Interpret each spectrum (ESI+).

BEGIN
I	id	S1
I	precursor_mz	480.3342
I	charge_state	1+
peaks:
337.2540|1.00 C24H33O+
426.3016|0.86 C27H40NO3+ (loss of 3 H2O)
319.2430|0.55 C24H31+
427.3068|0.32
227.1434|0.29 C16H19O+
172.0969|0.28 C8H14NO3+ from *C(C)CCC(=O)NC(C)C(=O)O
338.2570|0.27
209.1333|0.26 C16H17+
213.1645|0.22 C16H21+
227.1809|0.20 C17H23+
211.1478|0.16 C16H19+
199.1485|0.15 C15H19+
320.2478|0.13
241.1954|0.12 C18H25+
END
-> [M+H]+ of Ala-CA (C27H45NO6); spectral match. CC(NC(=O)CCC(C)C1CCC2C3C(O)CC4CC(O)CCC4(C)C3CC(O)C12C)C(=O)O. Elutes at 399 s.

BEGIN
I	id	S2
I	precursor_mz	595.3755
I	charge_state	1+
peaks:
188.0712|1.00 C11H10NO2+
337.2539|0.74 C24H33O+
205.0985|0.64 C11H13N2O2+
319.2442|0.42 C24H31+
541.3459|0.37 C35H45N2O3+ (loss of 3 H2O)
338.2561|0.32
159.0939|0.22
542.3471|0.19 C32H48NO6+ (loss of C3H3N)
209.1330|0.18 C16H17+
573.2781|0.17
206.0987|0.16
180.1026|0.16
227.1444|0.15 C16H19O+
559.3572|0.15 C35H47N2O4+ (loss of 2 H2O)
END
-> [M+H]+ of C35H50N2O6. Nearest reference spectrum Trp-CA, CC(CCC(=O)NC(Cc1c[nH]c2ccccc12)C(=O)O)C1CCC2C3C(O)CC4CC(O)CCC4(C)C3CC(O)C12C; the fit is partial, so an isomer is as likely. Elutes at 458 s.

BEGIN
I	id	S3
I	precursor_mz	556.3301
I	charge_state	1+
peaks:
166.0536|1.00 C5H12NO3S+
438.2968|0.38
337.2536|0.38 C21H37OS+
502.2989|0.20 C29H44NO4S+ (loss of 3 H2O)
503.3014|0.19 C26H47O7S+ (loss of C3H3N)
319.2399|0.17
159.1192|0.14 C9H19S+
439.3014|0.13
338.2575|0.12
457.3058|0.11
110.0715|0.10
456.3062|0.10
169.1345|0.09
136.0760|0.09 C8H10NO+
END
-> C29H50NO7S+; most likely C29H49NO7S as [M+H]+. No structure assigned. Likely class: Steroids and steroid derivatives. Confidence 0.93. Elutes at 368 s.
Possible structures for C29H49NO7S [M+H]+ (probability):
CC(CCC(=O)NC(CCS(C)=O)C(=O)O)C1CCC2C3C(O)CC4CC(O)CCC4(C)C3CC(O)C12C (in silico) (0.19)
CC(CCC(=O)NC(CCS(C)=O)C(=O)O)C1CCC2C3C(O)C(O)C4CC(O)CCC4(C)C3CCC12C (in silico) (0.03)
none of these (0.78)

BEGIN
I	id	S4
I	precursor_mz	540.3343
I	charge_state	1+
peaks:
150.0578|1.00 C5H12NO2S+
337.2513|0.98
486.3035|0.81 C29H44NO3S+ (loss of 3 H2O)
319.2427|0.80 C21H35S+
487.3076|0.55 C26H47O6S+ (loss of C3H3N)
209.1316|0.52 C16H17+
355.2607|0.43 C24H35O2+
338.2580|0.42
229.1601|0.41
320.2444|0.38
227.1789|0.33 C17H23+
227.1401|0.33
133.0329|0.29 C5H9O2S+
132.1006|0.28
END
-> Tentative: Met-CA (C29H49NO6S, [M+H]+), CSCCC(NC(=O)CCC(C)C1CCC2C3C(O)CC4CC(O)CCC4(C)C3CC(O)C12C)C(=O)O, or a close isomer. Elutes at 442 s.

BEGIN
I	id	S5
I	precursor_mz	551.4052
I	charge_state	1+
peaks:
551.4042|1.00 precursor
497.3720|0.71 C31H49N2O3+ (loss of 3 H2O)
515.3827|0.42 C31H51N2O4+ (loss of 2 H2O)
144.1003|0.41 C7H14NO2+
533.3943|0.41 C31H53N2O5+ (loss of H2O)
161.1286|0.40 C7H17N2O2+
498.3762|0.24
337.2528|0.22
129.1026|0.21 C6H13N2O+
516.3870|0.12
227.1418|0.12 C16H19O+
319.2426|0.12
142.0848|0.11 C7H12NO2+
338.2558|0.10
END
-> C31H55N2O6+; most likely C31H54N2O6 as [M+H]+. No structure assigned. Likely class: Steroids and steroid derivatives. Confidence 0.91. Elutes at 360 s.

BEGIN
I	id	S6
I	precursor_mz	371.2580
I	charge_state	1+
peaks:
353.2468|1.00 C24H33O2+ (loss of H2O)
197.1321|0.50 C15H17+
211.1480|0.43 C16H19+
371.2567|0.33 precursor
354.2483|0.31
311.1996|0.29 C21H27O2+ (loss of C3H8O)
183.1163|0.29 C14H15+
157.1009|0.27 C12H13+
159.1157|0.26 C12H15+
169.1009|0.24 C13H13+
155.0849|0.23 C12H11+
171.1180|0.22 C13H15+
185.1319|0.18 C14H17+
299.2007|0.17 C20H27O2+ (loss of C4H8O)
END
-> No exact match. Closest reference: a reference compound, CC(CCC(=O)O)C1CCC2(O)C3C(O)CC4CC(O)CCC4(C)C3CCC12C ([M+H-2H2O]+ 373.2737), shifted by -2.0157 (-H2). That gives C24H35O3+. The scaffold is a hypothesis. Elutes at 345 s.

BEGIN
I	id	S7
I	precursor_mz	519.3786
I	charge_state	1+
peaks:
519.3785|1.00 precursor
147.1125|0.26 C6H15N2O2+
129.1020|0.21 C6H13N2O+
130.0863|0.17 C6H12NO2+
501.3684|0.09 C30H49N2O4+ (loss of H2O)
211.1474|0.03 C16H19+
337.2509|0.03 C19H33N2O3+
319.2402|0.03 C19H31N2O2+
502.3665|0.02
159.1153|0.02 C12H15+
148.1150|0.02
209.1331|0.02 C16H17+
171.1120|0.02 C8H15N2O2+
255.1711|0.02 C13H23N2O3+
END
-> The ion is best explained as C30H51N2O5+. Elutes at 350 s.

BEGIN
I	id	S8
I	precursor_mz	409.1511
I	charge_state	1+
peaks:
208.0595|1.00 C10H10NO4+
206.0363|0.85 C11H9ClNO+
220.0520|0.54 C12H11ClNO+
238.0636|0.51 C12H13ClNO2+
334.0848|0.42 C17H17ClNO4+ from *C1=C(C(=O)OCC)C(c2ccccc2Cl)C(C(=O)OC)=C(C)N1
170.0598|0.42 C11H8NO+
294.0891|0.31 C15H17ClNO3+
248.0462|0.31 C13H11ClNO2+
165.0099|0.29 C9H6ClO+
260.0462|0.28 C14H11ClNO2+
377.1248|0.24 C19H22ClN2O4+ (loss of CH4O)
208.0332|0.22
222.0483|0.21
178.0410|0.19 C10H9ClN+
END
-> [M+H]+ of C20H25ClN2O5: amlodipine, CCOC(=O)C1=C(COCCN)NC(C)=C(C(=O)OC)C1c1ccccc1Cl. Confidence 0.96. Elutes at 365 s.
Possible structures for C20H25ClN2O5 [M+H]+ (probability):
amlodipine, CCOC(=O)C1=C(COCCN)NC(C)=C(C(=O)OC)C1c1ccccc1Cl (0.96)
none of these (0.04)

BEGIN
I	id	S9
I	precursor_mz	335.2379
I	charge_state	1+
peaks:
209.1329|1.00 C16H17+
227.1423|0.56 C16H19O+
183.1174|0.43 C14H15+
194.1101|0.15
181.1003|0.15 C14H13+
157.1023|0.14 C12H13+
263.1803|0.14 C20H23+ (loss of C4H8O)
199.1479|0.14 C15H19+
171.1164|0.13 C13H15+
210.1380|0.12
291.2103|0.12 C22H27+ (loss of C2H4O)
317.2263|0.12 C24H29+ (loss of H2O)
228.1484|0.12
155.0866|0.09 C12H11+
END
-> Composition C24H31O+; not identified further. Possibly formed in the source. Confidence 0.90. Elutes at 395 s.

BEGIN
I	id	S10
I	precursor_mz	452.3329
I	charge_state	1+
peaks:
398.3012|1.00
337.2491|0.66 C24H33O+
399.3046|0.32
209.1296|0.32
319.2393|0.31 C24H31+
144.1005|0.29 C7H14NO2+
227.1415|0.27 C16H19O+
213.1621|0.27 C16H21+
199.1474|0.22 C15H19+
159.1154|0.20 C12H15+
227.1772|0.20 C17H23+
338.2529|0.17
185.1318|0.14 C14H17+
416.3135|0.14 C26H42NO3+ (loss of 2 H2O)
END
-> C26H46NO5+; most likely C26H45NO5 as [M+H]+. No structure assigned. Likely class: Steroids and steroid derivatives. Confidence 0.98. Elutes at 376 s.

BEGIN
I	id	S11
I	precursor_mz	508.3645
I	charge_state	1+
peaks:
454.3317|1.00 C29H44NO3+ (loss of 3 H2O)
379.3022|0.36
253.1959|0.27 C19H25+
455.3362|0.26
145.1010|0.23 C11H13+
472.3484|0.22
213.1662|0.22
227.1798|0.20 C17H23+
157.1023|0.18 C12H13+
132.1029|0.17 C6H14NO2+
159.1179|0.16 C12H15+
380.3033|0.15
161.1340|0.14
361.2917|0.13
END
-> C29H50NO6+; most likely C29H49NO6 as [M+H]+. No structure assigned. Likely class: Steroids and steroid derivatives. Confidence 0.95. Elutes at 460 s.
Possible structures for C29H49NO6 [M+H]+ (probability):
CC(CCCC(C)C1CCC2C3C(O)CC4CC(O)CCC4(C)C3CC(O)C12C)C(=O)NCC(=O)O (in silico) (0.16)
none of these (0.84)

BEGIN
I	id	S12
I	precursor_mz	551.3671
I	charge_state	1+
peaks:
337.2508|1.00 C19H33N2O3+
408.2902|0.77 C27H38NO2+
426.2998|0.73 C27H40NO3+
293.2250|0.70 C22H29+
311.2364|0.60 C22H31O+
497.3396|0.51 C30H45N2O4+ (loss of 3 H2O)
380.2928|0.46
319.2401|0.42 C19H31N2O2+
128.0693|0.40 C6H10NO2+
409.2882|0.34 C19H41N2O7+
355.2624|0.34 C24H35O2+
161.0901|0.28
427.3045|0.26
338.2525|0.24
END
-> C30H51N2O7+; most likely C30H50N2O7 as [M+H]+. No structure assigned. Likely class: Steroids and steroid derivatives. Confidence 0.94. Elutes at 390 s.
Possible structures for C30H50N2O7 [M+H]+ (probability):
CC(NC(=O)C(C)NC(=O)CCC(C)C1CCC2C3C(O)CC4CC(O)CCC4(C)C3CC(O)C12C)C(=O)O (in silico) (0.21)
CC(CCC(=O)NCCC(=O)NCCC(=O)O)C1CCC2C3C(O)CC4CC(O)CCC4(C)C3CC(O)C12C (0.05)
none of these (0.74)

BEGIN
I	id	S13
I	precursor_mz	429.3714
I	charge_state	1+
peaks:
411.3607|1.00 C24H47N2O3+ (loss of H2O)
130.0869|0.64 C6H12NO2+
147.1137|0.46 C6H15N2O2+
129.1028|0.42 C6H13N2O+
413.3074|0.33
412.3627|0.23
429.3704|0.14 precursor
145.1015|0.09 C11H13+
414.3090|0.08
255.2121|0.07
159.1179|0.07 C12H15+
367.3002|0.07
213.1648|0.06 C16H21+
131.0895|0.06
END
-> C24H49N2O4+; most likely C24H48N2O4 as [M+H]+. No structure assigned. Likely class: Carboxylic acids and derivatives. Confidence 0.94. Elutes at 451 s.
Possible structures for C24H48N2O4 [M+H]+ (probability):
6-amino-2-(12-hydroxyoctadecanoylamino)hexanoic acid, CCCCCCC(O)CCCCCCCCCCC(=O)NC(CCCCN)C(=O)O (0.18)
CCCCCCCCCCCCCCCC(O)CC(=O)NC(CCCCN)C(=O)O (in silico) (0.16)
none of these (0.66)

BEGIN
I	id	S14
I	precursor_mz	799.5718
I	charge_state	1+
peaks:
355.2620|1.00 C24H35O2+
373.2719|0.45 C24H37O3+
356.2685|0.27
374.2811|0.23
357.2777|0.17 C24H37O2+
339.2663|0.16 C24H35O+
177.1132|0.13
371.2597|0.11 C24H35O3+
337.2545|0.10 C24H33O+
353.2471|0.10 C24H33O2+
393.2153|0.10
358.2859|0.09
249.1821|0.09
101.0623|0.09
END
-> Composition C48H79O9+; not identified further. This ion alone may not settle the call. Confidence 0.91. Elutes at 428 s.

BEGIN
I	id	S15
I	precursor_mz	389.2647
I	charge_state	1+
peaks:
355.2593|1.00
147.1148|0.92
133.1002|0.64 C10H13+
159.1144|0.62
207.1357|0.51 C11H20NaO2+
247.1680|0.51
161.1304|0.48
353.2433|0.42
145.0986|0.42
261.1826|0.38
199.1460|0.36
213.1627|0.36
373.2704|0.34
185.1304|0.34
END
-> C22H38NaO4+ fits the precursor and fragments; [M+Na]+ of C22H38O4. Structure not assigned. Elutes at 373 s.

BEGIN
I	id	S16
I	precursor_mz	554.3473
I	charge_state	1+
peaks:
335.2364|1.00 C24H31O+
166.0856|0.83 C9H12NO2+
120.0806|0.70 C8H10N+
353.2463|0.43 C24H33O2+
317.2268|0.35 C24H29+
518.3280|0.30
336.2398|0.28
209.1323|0.25 C16H17+
227.1422|0.23 C16H19O+
500.3149|0.20 C33H42NO3+ (loss of 3 H2O)
519.3286|0.15
167.0889|0.15
253.1575|0.13 C18H21O+
354.2516|0.12
END
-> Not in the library, but it fragments like Phe-CA (CC(CCC(=O)NC(Cc1ccccc1)C(=O)O)C1CCC2C3C(O)CC4CC(O)CCC4(C)C3CC(O)C12C) offset by -2.0157 = -H2. That gives C33H47NO6 ([M+H]+). The link is tentative. Elutes at 437 s.

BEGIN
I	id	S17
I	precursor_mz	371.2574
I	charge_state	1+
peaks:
355.2631|1.00
353.2466|0.99 C24H33O2+ (loss of H2O)
159.1158|0.76 C12H15+
161.1313|0.64 C12H17+
211.1460|0.63 C16H19+
171.1165|0.58 C13H15+
145.1009|0.56 C11H13+
157.1006|0.50 C12H13+
185.1309|0.50 C14H17+
149.1319|0.50 C11H17+
252.1879|0.45
119.0864|0.45 C9H11+
107.0848|0.43 C8H11+
183.1139|0.42
END
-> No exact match. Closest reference: 1beta,3alpha,7alpha-Trihydroxy-5beta-cholan-24-oic Acid, CC(CCC(=O)O)C1CCC2C3C(O)CC4CC(O)CC(O)C4(C)C3CCC12C ([M+H-2H2O]+ 373.2737), shifted by -2.0157 (-H2). Ion formula C24H35O3+. The scaffold is a hypothesis. Elutes at 414 s.

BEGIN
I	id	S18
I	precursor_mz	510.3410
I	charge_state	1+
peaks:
337.2514|1.00
456.3102|0.43 C28H42NO4+ (loss of 3 H2O)
120.0656|0.31 C4H10NO3+
338.2518|0.27
209.1325|0.26 C16H17+
319.2419|0.22
213.1631|0.20 C16H21+
202.1076|0.19 C9H16NO4+
227.1415|0.19 C16H19O+
320.2466|0.14
457.3126|0.14
227.1783|0.13 C17H23+
119.0835|0.13
157.1017|0.12 C12H13+
END
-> Tentative: Thr-CA (C28H47NO7, [M+H]+), CC(O)C(NC(=O)CCC(C)C1CCC2C3C(O)CC4CC(O)CCC4(C)C3CC(O)C12C)C(=O)O, or a close isomer. Elutes at 382 s.

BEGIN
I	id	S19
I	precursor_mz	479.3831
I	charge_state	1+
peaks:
479.3845|1.00 precursor
425.3527|0.78 C28H45N2O+ (loss of 3 H2O)
461.3688|0.49
443.3600|0.44 C28H47N2O2+ (loss of 2 H2O)
408.3242|0.30 C28H42NO+ (loss of H9NO3)
154.1204|0.16
426.3560|0.16
319.2430|0.13
444.3632|0.13
462.3722|0.13
171.1485|0.12 C9H19N2O+
409.3266|0.12
183.1143|0.10
189.1602|0.10 C9H21N2O2+
END
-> Composition C28H51N2O4+; not identified further. Likely class: Steroids and steroid derivatives. Confidence 0.97. Elutes at 344 s.
Possible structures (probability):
Putrescine-CA, CC(CCC(=O)NCCCCN)C1CCC2C3C(O)CC4CC(O)CCC4(C)C3CC(O)C12C as [M+H]+ (0.15)
CC(CCC(=O)NCCN(C)C)C1CCC2C3C(O)CC4CC(O)CCC4(C)C3CC(O)C12C as [M+H]+ (0.10)
CC(CCC(=O)NCC1CC1)C1CCC2C3C(O)CC4CC(O)CCC4(C)C3CC(O)C12C as [M+NH4]+ (0.05)
none of these (0.70)

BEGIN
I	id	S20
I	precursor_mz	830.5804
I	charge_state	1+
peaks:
353.2483|1.00 C24H33O2+
389.2693|0.75 C24H37O4+
371.2594|0.54 C24H35O3+
429.2625|0.47 C26H37O5+
407.2801|0.46 C24H39O5+
354.2513|0.27
335.2375|0.23 C24H31O+
629.3903|0.21
424.3063|0.21 C24H42NO5+
390.2726|0.20
629.8911|0.17
426.2547|0.16
372.2618|0.16
417.2499|0.12 C21H37O8+
END
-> Composition C48H80NO10+; not identified further. This ion alone may not settle the call. Confidence 0.92. Elutes at 397 s.

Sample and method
The study covers: Homo sapiens, Rattus norvegicus
Acquired on: maXis
Preparation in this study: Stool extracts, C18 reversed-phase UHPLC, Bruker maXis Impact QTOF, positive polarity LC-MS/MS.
Material: stool
Method: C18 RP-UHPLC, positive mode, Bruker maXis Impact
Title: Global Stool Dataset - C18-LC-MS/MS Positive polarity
